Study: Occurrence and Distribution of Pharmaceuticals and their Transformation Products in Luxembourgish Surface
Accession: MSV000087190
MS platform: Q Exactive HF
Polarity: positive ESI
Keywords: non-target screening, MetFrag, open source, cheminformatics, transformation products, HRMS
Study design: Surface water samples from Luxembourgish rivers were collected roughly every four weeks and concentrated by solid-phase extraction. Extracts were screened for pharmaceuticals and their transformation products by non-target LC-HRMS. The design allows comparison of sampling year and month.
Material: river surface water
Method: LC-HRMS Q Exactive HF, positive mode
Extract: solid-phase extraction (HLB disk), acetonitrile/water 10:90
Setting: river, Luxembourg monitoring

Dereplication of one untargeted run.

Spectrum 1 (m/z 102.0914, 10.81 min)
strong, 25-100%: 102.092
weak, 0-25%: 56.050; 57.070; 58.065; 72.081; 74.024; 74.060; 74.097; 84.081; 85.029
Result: Composition C5H12NO+; not identified further.
Peak formulas, by exact mass: 56.050 C3H6N+ | 57.070 C4H9+ | 58.065 C3H8N+ | 72.081 C4H10N+ | 74.060 C3H8NO+ | 74.097 C4H12N+ | 84.081 C5H10N+ | 102.092 C5H12NO+ precursor

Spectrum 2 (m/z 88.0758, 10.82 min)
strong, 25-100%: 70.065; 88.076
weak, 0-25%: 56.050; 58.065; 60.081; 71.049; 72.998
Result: Ion C4H10NO+, likely [M+H]+ of C4H9NO; structure open.
Structure candidates for C4H9NO [M+H]+, most likely first: 2-methylazetidin-2-ol, CC1(O)CCN1 0.04 | 3-aminobut-3-en-2-ol, C=C(N)C(C)O 0.04 | 1-imino-2-methylpropan-2-ol, CC(C)(O)C=N 0.03 | none of these 0.89
Peak formulas, by exact mass: 56.050 C3H6N+ | 58.065 C3H8N+ | 60.081 C3H10N+ | 70.065 C4H8N+ | 71.049 C4H7O+ | 88.076 C4H10NO+ precursor

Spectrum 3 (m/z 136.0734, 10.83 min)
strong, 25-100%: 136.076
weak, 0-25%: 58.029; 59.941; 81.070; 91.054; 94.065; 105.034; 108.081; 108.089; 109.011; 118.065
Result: Composition C8H10NO+; not identified further.
Peak formulas, by exact mass: 58.029 C2H4NO+ | 81.070 C6H9+ | 91.054 C7H7+ | 94.065 C6H8N+ | 105.034 C7H5O+ | 108.081 C7H10N+ | 118.065 C8H8N+ | 136.076 C8H10NO+ precursor

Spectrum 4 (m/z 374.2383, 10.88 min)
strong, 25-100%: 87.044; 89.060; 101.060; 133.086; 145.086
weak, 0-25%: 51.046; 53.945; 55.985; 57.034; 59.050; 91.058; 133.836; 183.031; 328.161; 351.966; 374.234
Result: Ion C15H36NO9+, likely [M+NH4]+ of C15H32O9; structure open.
Structure candidates for C15H32O9 [M+NH4]+, most likely first: 1,3-bis[2-[2-(2-hydroxyethoxy)ethoxy]ethoxy]propan-2-ol, OCCOCCOCCOCC(O)COCCOCCOCCO 0.32 | OCCOCCOCC(COCCOCCO)OCCOCCO 0.07 | OCCOCCOCCOCCOCCOCCOCC(O)CO 0.04 | none of these 0.57
Peak formulas, by exact mass: 57.034 C3H5O+ | 59.050 C3H7O+ | 87.044 C4H7O2+ | 89.060 C4H9O2+ | 101.060 C5H9O2+ | 133.086 C6H13O3+ | 145.086 C7H13O3+

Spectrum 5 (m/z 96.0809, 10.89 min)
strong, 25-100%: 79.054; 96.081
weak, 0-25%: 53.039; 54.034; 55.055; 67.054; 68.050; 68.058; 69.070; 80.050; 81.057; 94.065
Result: Composition C6H10N+; not identified further.
Peak formulas, by exact mass: 53.039 C4H5+ | 54.034 C3H4N+ | 55.055 C4H7+ | 67.054 C5H7+ | 68.050 C4H6N+ | 69.070 C5H9+ | 79.054 C6H7+ | 80.050 C5H6N+

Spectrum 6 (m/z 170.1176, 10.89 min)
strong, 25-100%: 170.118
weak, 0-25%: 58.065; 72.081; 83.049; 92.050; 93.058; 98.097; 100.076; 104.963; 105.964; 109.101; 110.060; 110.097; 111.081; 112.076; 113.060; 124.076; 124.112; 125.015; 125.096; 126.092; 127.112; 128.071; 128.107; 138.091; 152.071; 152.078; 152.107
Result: Composition C9H16NO2+; not identified further.
Peak formulas, by exact mass: 58.065 C3H8N+ | 72.081 C4H10N+ | 83.049 C5H7O+ | 92.050 C6H6N+ | 93.058 C6H7N+• | 98.097 C6H12N+ | 100.076 C5H10NO+ | 109.101 C8H13+ | 110.060 C6H8NO+ | 110.097 C7H12N+ | 111.081 C7H11O+ | 112.076 C6H10NO+ | 113.060 C6H9O2+ | 124.076 C7H10NO+ | 124.112 C8H14N+ | 125.096 C8H13O+ | 126.092 C7H12NO+ | 127.112 C8H15O+ | 128.071 C6H10NO2+ | 128.107 C7H14NO+ | 138.091 C8H12NO+ | 152.107 C9H14NO+ | 170.118 C9H16NO2+ precursor

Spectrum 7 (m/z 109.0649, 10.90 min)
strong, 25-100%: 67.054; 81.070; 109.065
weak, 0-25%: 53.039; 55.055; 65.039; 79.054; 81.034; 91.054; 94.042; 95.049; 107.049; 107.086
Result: Ion C7H9O+, likely [M+H]+ of C7H8O; structure open.
Peak formulas, by exact mass: 53.039 C4H5+ | 55.055 C4H7+ | 65.039 C5H5+ | 67.054 C5H7+ | 79.054 C6H7+ | 81.034 C5H5O+ | 81.070 C6H9+ | 91.054 C7H7+ | 94.042 C6H6O+• | 95.049 C6H7O+ | 109.065 C7H9O+ precursor

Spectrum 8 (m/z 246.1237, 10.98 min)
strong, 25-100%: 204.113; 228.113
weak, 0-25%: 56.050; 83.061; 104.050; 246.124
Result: 4-Acetamidoantipyrine, C13H15N3O2, [M+H]+, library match (level 2). SMILES CC(=O)Nc1c(C)n(C)n(-c2ccccc2)c1=O.
Peak formulas, by exact mass: 56.050 C3H6N+ | 83.061 C4H7N2+ | 104.050 C7H6N+ | 204.113 C11H14N3O+ | 228.113 C13H14N3O+ | 246.124 C13H16N3O2+ precursor
